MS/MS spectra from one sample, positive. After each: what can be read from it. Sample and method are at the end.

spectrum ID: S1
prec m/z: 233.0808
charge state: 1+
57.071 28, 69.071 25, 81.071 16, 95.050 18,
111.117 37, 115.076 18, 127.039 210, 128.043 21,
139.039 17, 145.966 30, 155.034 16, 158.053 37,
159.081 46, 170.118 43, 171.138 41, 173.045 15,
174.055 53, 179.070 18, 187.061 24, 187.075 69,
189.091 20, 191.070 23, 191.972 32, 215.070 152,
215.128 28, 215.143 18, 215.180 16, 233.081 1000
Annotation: The ion is C13H13O4+. Retention 1507 s.
Peak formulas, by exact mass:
m/z 233.081 C13H13O4+ precursor
m/z 215.070 C13H11O3+
m/z 191.070 C11H11O3+
m/z 189.091 C12H13O2+
m/z 187.075 C12H11O2+
m/z 179.070 C10H11O3+
m/z 159.081 C11H11O+
m/z 155.034 C7H7O4+
m/z 139.039 C7H7O3+
m/z 127.039 C6H7O3+
m/z 95.050 C6H7O+
m/z 81.071 C6H9+
m/z 69.071 C5H9+

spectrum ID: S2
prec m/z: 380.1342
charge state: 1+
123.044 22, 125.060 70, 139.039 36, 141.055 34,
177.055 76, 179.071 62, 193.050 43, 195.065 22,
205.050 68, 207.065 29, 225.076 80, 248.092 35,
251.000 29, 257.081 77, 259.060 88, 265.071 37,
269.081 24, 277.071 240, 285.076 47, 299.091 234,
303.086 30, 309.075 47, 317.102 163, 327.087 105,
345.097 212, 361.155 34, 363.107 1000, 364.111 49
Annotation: C18H22NO8+; most likely C18H18O8 as [M+NH4]+. No structure assigned. Retention 1511 s.
Peak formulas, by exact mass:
m/z 363.107 C18H19O8+
m/z 345.097 C18H17O7+
m/z 327.087 C18H15O6+
m/z 317.102 C17H17O6+
m/z 299.091 C17H15O5+
m/z 285.076 C16H13O5+
m/z 277.071 C14H13O6+
m/z 259.060 C14H11O5+
m/z 257.081 C15H13O4+
m/z 225.076 C11H13O5+
m/z 205.050 C11H9O4+
m/z 193.050 C10H9O4+
m/z 179.071 C10H11O3+
m/z 177.055 C10H9O3+
m/z 125.060 C7H9O2+

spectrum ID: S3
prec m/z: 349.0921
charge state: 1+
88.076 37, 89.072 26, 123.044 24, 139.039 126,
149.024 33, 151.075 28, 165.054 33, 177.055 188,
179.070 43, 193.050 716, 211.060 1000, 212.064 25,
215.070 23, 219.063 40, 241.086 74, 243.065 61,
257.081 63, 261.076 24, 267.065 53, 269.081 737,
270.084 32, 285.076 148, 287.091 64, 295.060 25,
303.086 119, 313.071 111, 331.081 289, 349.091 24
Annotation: C17H17O8+; most likely C17H16O8 as [M+H]+. No structure assigned. Retention 1515 s.
Peak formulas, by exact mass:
m/z 349.091 C17H17O8+ precursor
m/z 331.081 C17H15O7+
m/z 313.071 C17H13O6+
m/z 303.086 C16H15O6+
m/z 287.091 C16H15O5+
m/z 285.076 C16H13O5+
m/z 269.081 C16H13O4+
m/z 267.065 C16H11O4+
m/z 257.081 C15H13O4+
m/z 243.065 C14H11O4+
m/z 241.086 C15H13O3+
m/z 211.060 C10H11O5+
m/z 193.050 C10H9O4+
m/z 179.070 C10H11O3+
m/z 177.055 C10H9O3+
m/z 139.039 C7H7O3+

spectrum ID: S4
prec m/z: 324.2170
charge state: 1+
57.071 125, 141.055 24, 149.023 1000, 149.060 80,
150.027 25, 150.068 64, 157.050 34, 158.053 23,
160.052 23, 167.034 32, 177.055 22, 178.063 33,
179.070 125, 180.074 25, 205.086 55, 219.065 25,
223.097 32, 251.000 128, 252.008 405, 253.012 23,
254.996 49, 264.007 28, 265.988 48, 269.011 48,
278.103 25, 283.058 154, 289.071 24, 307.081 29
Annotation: C18H30NO4+; most likely C18H26O4 as [M+NH4]+. No structure assigned. Likely class: Benzene and substituted derivatives. Retention 1522 s.
Peak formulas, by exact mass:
m/z 179.070 C10H11O3+
m/z 149.060 C9H9O2+
m/z 149.023 C8H5O3+
m/z 57.071 C4H9+

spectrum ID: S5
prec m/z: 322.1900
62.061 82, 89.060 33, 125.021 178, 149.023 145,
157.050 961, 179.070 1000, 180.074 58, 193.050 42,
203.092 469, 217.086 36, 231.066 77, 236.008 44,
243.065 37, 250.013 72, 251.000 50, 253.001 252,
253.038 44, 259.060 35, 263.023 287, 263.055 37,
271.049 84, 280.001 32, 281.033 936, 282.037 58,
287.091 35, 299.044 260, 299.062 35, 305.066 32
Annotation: Not annotated. Retention 1523 s.

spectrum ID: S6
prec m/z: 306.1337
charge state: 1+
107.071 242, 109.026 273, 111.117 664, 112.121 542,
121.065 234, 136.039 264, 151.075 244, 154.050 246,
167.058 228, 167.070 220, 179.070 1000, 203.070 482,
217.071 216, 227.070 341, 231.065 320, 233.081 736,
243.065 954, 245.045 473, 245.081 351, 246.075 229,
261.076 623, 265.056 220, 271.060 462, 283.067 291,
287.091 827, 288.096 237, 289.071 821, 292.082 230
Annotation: The ion is C16H20NO5+. Retention 1528 s.
Peak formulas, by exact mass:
m/z 261.076 C14H13O5+
m/z 245.081 C14H13O4+
m/z 243.065 C14H11O4+
m/z 233.081 C13H13O4+
m/z 231.065 C13H11O4+
m/z 227.070 C14H11O3+
m/z 203.070 C12H11O3+
m/z 179.070 C10H11O3+
m/z 167.070 C9H11O3+
m/z 167.058 C8H9NO3+•
m/z 154.050 C7H8NO3+
m/z 151.075 C9H11O2+
m/z 121.065 C8H9O+
m/z 111.117 C8H15+
m/z 107.071 C4H11O3+

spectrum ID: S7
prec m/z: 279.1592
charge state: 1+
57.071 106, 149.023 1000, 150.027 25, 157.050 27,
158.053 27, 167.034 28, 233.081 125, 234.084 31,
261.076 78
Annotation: C16H23O4+; most likely C16H22O4 as [M+H]+. No structure assigned. Likely class: Benzene and substituted derivatives. Retention 1529 s.
Possible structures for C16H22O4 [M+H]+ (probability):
Dibutyl phthalate, CCCCOC(=O)c1ccccc1C(=O)OCCCC: 30%
Diisobutyl phthalate, CC(C)COC(=O)c1ccccc1C(=O)OCC(C)C: 11%
not listed: 59%
Peak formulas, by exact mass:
m/z 149.023 C8H5O3+
m/z 57.071 C4H9+

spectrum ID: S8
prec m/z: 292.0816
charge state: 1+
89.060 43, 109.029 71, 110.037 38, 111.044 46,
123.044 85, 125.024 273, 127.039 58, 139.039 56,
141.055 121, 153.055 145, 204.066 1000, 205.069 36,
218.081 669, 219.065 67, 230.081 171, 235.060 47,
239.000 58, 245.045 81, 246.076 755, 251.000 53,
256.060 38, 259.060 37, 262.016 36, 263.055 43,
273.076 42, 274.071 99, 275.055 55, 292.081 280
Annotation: C14H14NO6+; most likely C14H13NO6 as [M+H]+. No structure assigned. Retention 1538 s.
Peak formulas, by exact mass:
m/z 292.081 C14H14NO6+ precursor
m/z 263.055 C13H11O6+
m/z 246.076 C13H12NO4+
m/z 245.045 C13H9O5+
m/z 235.060 C12H11O5+
m/z 230.081 C13H12NO3+
m/z 219.065 C12H11O4+
m/z 218.081 C12H12NO3+
m/z 204.066 C11H10NO3+
m/z 153.055 C8H9O3+
m/z 141.055 C7H9O3+
m/z 139.039 C7H7O3+
m/z 127.039 C6H7O3+
m/z 125.024 C6H5O3+
m/z 123.044 C7H7O2+
m/z 111.044 C6H7O2+
m/z 109.029 C6H5O2+
m/z 89.060 C4H9O2+

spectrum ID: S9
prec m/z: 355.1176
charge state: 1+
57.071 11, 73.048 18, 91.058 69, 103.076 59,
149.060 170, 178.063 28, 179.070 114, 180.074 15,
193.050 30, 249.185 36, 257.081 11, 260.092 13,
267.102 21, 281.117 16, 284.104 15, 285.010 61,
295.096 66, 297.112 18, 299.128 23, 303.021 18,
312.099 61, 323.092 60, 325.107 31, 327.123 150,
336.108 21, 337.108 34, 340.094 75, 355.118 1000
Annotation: The ion is C20H19O6+. Retention 1541 s.
Peak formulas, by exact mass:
m/z 355.118 C20H19O6+ precursor
m/z 340.094 C19H16O6+•
m/z 337.108 C20H17O5+
m/z 327.123 C19H19O5+
m/z 323.092 C19H15O5+
m/z 312.099 C18H16O5+•
m/z 299.128 C18H19O4+
m/z 295.096 C18H15O4+
m/z 281.117 C18H17O3+
m/z 267.102 C17H15O3+
m/z 257.081 C15H13O4+
m/z 193.050 C10H9O4+
m/z 179.070 C10H11O3+
m/z 178.063 C10H10O3+•
m/z 149.060 C9H9O2+
m/z 103.076 C5H11O2+
m/z 57.071 C4H9+

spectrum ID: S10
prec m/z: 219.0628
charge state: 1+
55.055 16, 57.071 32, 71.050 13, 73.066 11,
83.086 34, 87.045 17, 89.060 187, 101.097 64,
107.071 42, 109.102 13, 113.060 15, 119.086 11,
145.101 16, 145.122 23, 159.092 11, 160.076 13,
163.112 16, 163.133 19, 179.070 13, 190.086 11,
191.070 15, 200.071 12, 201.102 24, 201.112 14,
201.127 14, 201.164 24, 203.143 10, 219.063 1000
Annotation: C10H12NaO4+; most likely C10H12O4 as [M+Na]+. No structure assigned. Retention 1553 s.
Possible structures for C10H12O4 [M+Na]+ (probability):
Cantharidin, CC12C(=O)OC(=O)C1(C)C1CCC2O1: 35%
not listed: 65%
Peak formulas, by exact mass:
m/z 219.063 C10H12NaO4+ precursor
m/z 179.070 C10H11O3+
m/z 113.060 C6H9O2+
m/z 89.060 C4H9O2+
m/z 87.045 C4H7O2+
m/z 83.086 C6H11+
m/z 73.066 C4H9O+
m/z 71.050 C4H7O+
m/z 57.071 C4H9+
m/z 55.055 C4H7+

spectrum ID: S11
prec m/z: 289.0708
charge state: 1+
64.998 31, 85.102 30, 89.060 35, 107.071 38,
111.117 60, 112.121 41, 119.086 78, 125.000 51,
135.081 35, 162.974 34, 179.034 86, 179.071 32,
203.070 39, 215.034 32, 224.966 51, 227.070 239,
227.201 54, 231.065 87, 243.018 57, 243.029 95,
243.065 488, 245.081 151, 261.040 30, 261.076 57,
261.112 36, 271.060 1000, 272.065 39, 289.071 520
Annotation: C15H13O6+; most likely C15H12O6 as [M+H]+. No structure assigned. Retention 1559 s.
Peak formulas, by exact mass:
m/z 289.071 C15H13O6+ precursor
m/z 271.060 C15H11O5+
m/z 261.076 C14H13O5+
m/z 245.081 C14H13O4+
m/z 243.065 C14H11O4+
m/z 243.029 C13H7O5+
m/z 231.065 C13H11O4+
m/z 227.070 C14H11O3+
m/z 179.034 C9H7O4+

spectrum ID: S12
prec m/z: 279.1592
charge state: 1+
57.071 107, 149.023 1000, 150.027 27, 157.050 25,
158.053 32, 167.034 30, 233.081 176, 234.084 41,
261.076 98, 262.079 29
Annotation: C16H23O4+; most likely C16H22O4 as [M+H]+. No structure assigned. Retention 1561 s.
Possible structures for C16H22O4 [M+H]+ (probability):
Dibutyl phthalate, CCCCOC(=O)c1ccccc1C(=O)OCCCC: 30%
Diisobutyl phthalate, CC(C)COC(=O)c1ccccc1C(=O)OCC(C)C: 11%
not listed: 59%
Peak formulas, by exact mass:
m/z 149.023 C8H5O3+
m/z 57.071 C4H9+

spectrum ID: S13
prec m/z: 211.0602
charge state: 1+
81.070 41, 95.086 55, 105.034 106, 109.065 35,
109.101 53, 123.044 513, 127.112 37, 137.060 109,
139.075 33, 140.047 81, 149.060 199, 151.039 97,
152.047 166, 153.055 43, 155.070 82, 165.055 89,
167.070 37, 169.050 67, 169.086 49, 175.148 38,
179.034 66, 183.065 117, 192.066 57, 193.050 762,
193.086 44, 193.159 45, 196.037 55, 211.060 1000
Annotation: C10H11O5+; most likely C10H10O5 as [M+H]+. No structure assigned. Retention 1564 s.
Peak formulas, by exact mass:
m/z 211.060 C10H11O5+ precursor
m/z 193.050 C10H9O4+
m/z 183.065 C9H11O4+
m/z 179.034 C9H7O4+
m/z 169.050 C8H9O4+
m/z 167.070 C9H11O3+
m/z 165.055 C9H9O3+
m/z 155.070 C8H11O3+
m/z 153.055 C8H9O3+
m/z 152.047 C8H8O3+•
m/z 151.039 C8H7O3+
m/z 149.060 C9H9O2+
m/z 140.047 C7H8O3+•
m/z 139.075 C8H11O2+
m/z 137.060 C8H9O2+
m/z 123.044 C7H7O2+
m/z 109.065 C7H9O+
m/z 105.034 C7H5O+
m/z 95.086 C7H11+
m/z 81.070 C6H9+

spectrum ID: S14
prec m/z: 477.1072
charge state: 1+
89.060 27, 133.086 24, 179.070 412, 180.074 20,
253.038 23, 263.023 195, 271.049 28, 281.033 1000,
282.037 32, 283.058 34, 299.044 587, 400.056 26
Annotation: Not annotated. Retention 1568 s.

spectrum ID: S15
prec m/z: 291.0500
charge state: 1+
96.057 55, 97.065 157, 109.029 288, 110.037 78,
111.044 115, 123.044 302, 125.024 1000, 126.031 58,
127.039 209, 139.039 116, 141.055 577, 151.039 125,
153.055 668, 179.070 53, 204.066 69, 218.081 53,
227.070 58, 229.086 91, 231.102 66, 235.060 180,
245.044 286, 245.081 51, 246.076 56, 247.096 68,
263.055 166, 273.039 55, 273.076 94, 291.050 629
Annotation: The ion is C14H11O7+. Retention 1575 s.
Peak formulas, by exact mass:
m/z 291.050 C14H11O7+ precursor
m/z 273.039 C14H9O6+
m/z 263.055 C13H11O6+
m/z 245.044 C13H9O5+
m/z 235.060 C12H11O5+
m/z 151.039 C8H7O3+
m/z 139.039 C7H7O3+
m/z 127.039 C6H7O3+
m/z 125.024 C6H5O3+
m/z 123.044 C7H7O2+
m/z 111.044 C6H7O2+
m/z 109.029 C6H5O2+

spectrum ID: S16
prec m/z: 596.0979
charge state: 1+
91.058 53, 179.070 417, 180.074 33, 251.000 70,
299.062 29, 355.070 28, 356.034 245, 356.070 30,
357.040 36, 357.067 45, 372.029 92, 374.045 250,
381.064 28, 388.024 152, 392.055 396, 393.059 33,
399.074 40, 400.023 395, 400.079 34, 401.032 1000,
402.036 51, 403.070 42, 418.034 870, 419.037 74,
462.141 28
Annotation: No confident match or formula. Retention 1577 s.

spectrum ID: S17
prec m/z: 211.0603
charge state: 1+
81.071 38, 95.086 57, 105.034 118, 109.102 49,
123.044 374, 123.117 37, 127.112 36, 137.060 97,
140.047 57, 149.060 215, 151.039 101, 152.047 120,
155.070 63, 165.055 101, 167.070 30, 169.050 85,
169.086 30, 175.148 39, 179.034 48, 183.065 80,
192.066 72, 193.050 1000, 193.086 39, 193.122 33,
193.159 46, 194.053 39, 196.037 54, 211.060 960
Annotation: C10H11O5+; most likely C10H10O5 as [M+H]+. No structure assigned. Retention 1586 s.
Peak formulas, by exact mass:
m/z 211.060 C10H11O5+ precursor
m/z 193.050 C10H9O4+
m/z 183.065 C9H11O4+
m/z 179.034 C9H7O4+
m/z 169.050 C8H9O4+
m/z 165.055 C9H9O3+
m/z 155.070 C8H11O3+
m/z 152.047 C8H8O3+•
m/z 151.039 C8H7O3+
m/z 149.060 C9H9O2+
m/z 137.060 C8H9O2+
m/z 123.044 C7H7O2+
m/z 105.034 C7H5O+
m/z 95.086 C7H11+

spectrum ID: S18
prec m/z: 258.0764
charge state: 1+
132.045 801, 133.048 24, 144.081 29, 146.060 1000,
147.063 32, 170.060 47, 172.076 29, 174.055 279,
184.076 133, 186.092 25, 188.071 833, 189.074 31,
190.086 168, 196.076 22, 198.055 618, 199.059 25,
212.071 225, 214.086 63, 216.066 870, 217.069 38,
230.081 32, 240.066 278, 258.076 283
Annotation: C14H12NO4+; most likely C14H11NO4 as [M+H]+. No structure assigned. Retention 1598 s.
Peak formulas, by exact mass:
m/z 258.076 C14H12NO4+ precursor
m/z 240.066 C14H10NO3+
m/z 216.066 C12H10NO3+
m/z 214.086 C13H12NO2+
m/z 212.071 C13H10NO2+
m/z 198.055 C12H8NO2+
m/z 188.071 C11H10NO2+
m/z 184.076 C12H10NO+
m/z 174.055 C10H8NO2+
m/z 170.060 C11H8NO+
m/z 146.060 C9H8NO+
m/z 132.045 C8H6NO+

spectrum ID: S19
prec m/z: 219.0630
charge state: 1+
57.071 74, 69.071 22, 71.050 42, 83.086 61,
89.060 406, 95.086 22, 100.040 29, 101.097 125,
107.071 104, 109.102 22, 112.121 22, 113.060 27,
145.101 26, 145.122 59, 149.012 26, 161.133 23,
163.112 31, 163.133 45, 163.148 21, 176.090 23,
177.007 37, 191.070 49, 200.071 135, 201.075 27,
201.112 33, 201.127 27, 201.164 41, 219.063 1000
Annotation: C10H12NaO4+; most likely C10H12O4 as [M+Na]+. No structure assigned. Retention 1602 s.
Possible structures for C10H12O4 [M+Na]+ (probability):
Cantharidin, CC12C(=O)OC(=O)C1(C)C1CCC2O1: 34%
not listed: 66%
Peak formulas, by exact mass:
m/z 219.063 C10H12NaO4+ precursor
m/z 113.060 C6H9O2+
m/z 95.086 C7H11+
m/z 89.060 C4H9O2+
m/z 83.086 C6H11+
m/z 71.050 C4H7O+
m/z 69.071 C5H9+
m/z 57.071 C4H9+

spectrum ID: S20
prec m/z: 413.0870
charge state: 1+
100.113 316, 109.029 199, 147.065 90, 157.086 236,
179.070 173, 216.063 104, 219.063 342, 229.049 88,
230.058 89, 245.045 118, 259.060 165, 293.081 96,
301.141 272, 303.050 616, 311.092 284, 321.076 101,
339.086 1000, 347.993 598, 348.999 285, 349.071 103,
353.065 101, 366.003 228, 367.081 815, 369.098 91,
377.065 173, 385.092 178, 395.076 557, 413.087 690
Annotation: The ion is C21H17O9+. Retention 1603 s.
Peak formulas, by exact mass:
m/z 413.087 C21H17O9+ precursor
m/z 395.076 C21H15O8+
m/z 385.092 C20H17O8+
m/z 369.098 C20H17O7+
m/z 367.081 C20H15O7+
m/z 349.071 C20H13O6+
m/z 339.086 C19H15O6+
m/z 321.076 C19H13O5+
m/z 311.092 C18H15O5+
m/z 303.050 C15H11O7+
m/z 259.060 C14H11O5+
m/z 245.045 C13H9O5+
m/z 229.049 C13H9O4+
m/z 179.070 C10H11O3+
m/z 109.029 C6H5O2+

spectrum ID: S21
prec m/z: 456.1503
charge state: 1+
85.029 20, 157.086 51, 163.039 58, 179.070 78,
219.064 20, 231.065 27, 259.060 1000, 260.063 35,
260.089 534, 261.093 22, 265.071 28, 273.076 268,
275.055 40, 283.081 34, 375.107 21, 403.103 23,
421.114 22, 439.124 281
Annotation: C20H26NO11+; most likely C20H22O11 as [M+NH4]+. No structure assigned. Retention 1610 s.
Peak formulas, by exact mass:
m/z 439.124 C20H23O11+
m/z 275.055 C14H11O6+
m/z 273.076 C15H13O5+
m/z 260.089 C11H16O7+•
m/z 259.060 C14H11O5+
m/z 179.070 C10H11O3+
m/z 163.039 C9H7O3+
m/z 157.086 C8H13O3+

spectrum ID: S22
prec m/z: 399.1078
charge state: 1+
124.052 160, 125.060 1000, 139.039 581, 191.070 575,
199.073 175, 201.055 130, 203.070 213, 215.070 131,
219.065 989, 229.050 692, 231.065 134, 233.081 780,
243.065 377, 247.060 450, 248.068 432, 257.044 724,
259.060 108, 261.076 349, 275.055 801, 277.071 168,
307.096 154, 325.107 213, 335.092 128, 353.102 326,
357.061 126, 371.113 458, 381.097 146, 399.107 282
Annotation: The ion is C21H19O8+. Retention 1617 s.
Peak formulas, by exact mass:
m/z 399.107 C21H19O8+ precursor
m/z 381.097 C21H17O7+
m/z 371.113 C20H19O7+
m/z 357.061 C18H13O8+
m/z 353.102 C20H17O6+
m/z 335.092 C20H15O5+
m/z 325.107 C19H17O5+
m/z 277.071 C14H13O6+
m/z 275.055 C14H11O6+
m/z 261.076 C14H13O5+
m/z 257.044 C14H9O5+
m/z 248.068 C13H12O5+•
m/z 247.060 C13H11O5+
m/z 243.065 C14H11O4+
m/z 233.081 C13H13O4+
m/z 231.065 C13H11O4+
m/z 229.050 C13H9O4+
m/z 219.065 C12H11O4+
m/z 215.070 C13H11O3+
m/z 203.070 C12H11O3+
m/z 201.055 C12H9O3+
m/z 191.070 C11H11O3+
m/z 139.039 C7H7O3+
m/z 125.060 C7H9O2+
m/z 124.052 C7H8O2+•

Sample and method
Species: Aspergillus nidulans
MS platform: Q Exactive
Preparation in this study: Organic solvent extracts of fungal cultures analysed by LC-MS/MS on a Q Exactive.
Extract: organic solvent extract
Strain: FGSC A4
Genotype: rpdA knockdown
Data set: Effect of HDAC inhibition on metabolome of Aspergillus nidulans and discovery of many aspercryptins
